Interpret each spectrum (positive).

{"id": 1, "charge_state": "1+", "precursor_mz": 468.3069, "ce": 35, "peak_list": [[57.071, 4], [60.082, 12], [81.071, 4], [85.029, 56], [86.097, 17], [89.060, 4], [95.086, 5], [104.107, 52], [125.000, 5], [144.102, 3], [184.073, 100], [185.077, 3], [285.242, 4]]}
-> lysophosphatidylcholine; LPC 14:0; C22H46NO7P; [M+H]+. The spectrum gives chain length, not branching or attachment site. Eluted at 0.9 min.
Peaks:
60.082 C3H10N+
85.029 C4H5O2+
86.097 C5H12N+
89.060 C4H9O2+
95.086 C7H11+
104.107 C5H14NO+
125.000 C2H6O4P+
184.073 C5H15NO4P+

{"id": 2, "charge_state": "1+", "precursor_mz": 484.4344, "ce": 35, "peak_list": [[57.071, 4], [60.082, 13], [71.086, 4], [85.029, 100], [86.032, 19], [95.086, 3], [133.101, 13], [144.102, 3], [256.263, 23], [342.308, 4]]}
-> Ion formula C29H58NO4+; adduct and structure open. Likely class: Fatty Acyls. Eluted at 2.1 min.
Peaks:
60.082 C3H10N+
85.029 C4H5O2+
133.101 C10H13+
256.263 C16H34NO+

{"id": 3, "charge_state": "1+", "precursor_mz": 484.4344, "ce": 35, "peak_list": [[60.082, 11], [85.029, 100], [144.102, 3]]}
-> acylcarnitine; CAR 22:0; C29H57NO4; [M+H]+. The spectrum gives chain length, not branching or attachment site. Eluted at 2.8 min.
Peaks:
60.082 C3H10N+
85.029 C4H5O2+

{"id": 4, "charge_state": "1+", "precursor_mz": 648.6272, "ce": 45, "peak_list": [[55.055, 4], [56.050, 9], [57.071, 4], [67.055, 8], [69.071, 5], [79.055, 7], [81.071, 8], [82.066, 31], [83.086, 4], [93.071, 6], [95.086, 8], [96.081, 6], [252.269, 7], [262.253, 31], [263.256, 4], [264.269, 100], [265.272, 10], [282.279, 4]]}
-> Fragments are those of a ceramide. Mass fits Cer 42:2;O2, C42H81NO3, as [M+H]+. Only the total of carbons and double bonds is known. Eluted at 13.9 min.
Peaks:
69.071 C5H9+
79.055 C6H7+
81.071 C6H9+
82.066 C5H8N+
93.071 C7H9+
95.086 C7H11+
96.081 C6H10N+
252.269 C17H34N+
262.253 C18H32N+
264.269 C18H34N+
282.279 C18H36NO+

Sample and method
Sample origin: Homo sapiens
Instrument: Thermo LTQ XL
Material: lung tissue
Run details: chromatography: Reversed phase; ACQUITY UPLC BEH C18 (50 x 2.1mm,1.7um)
Project: Tissue Lipidomic Profiling for Detection of Non-Small Cell Lung Cancer
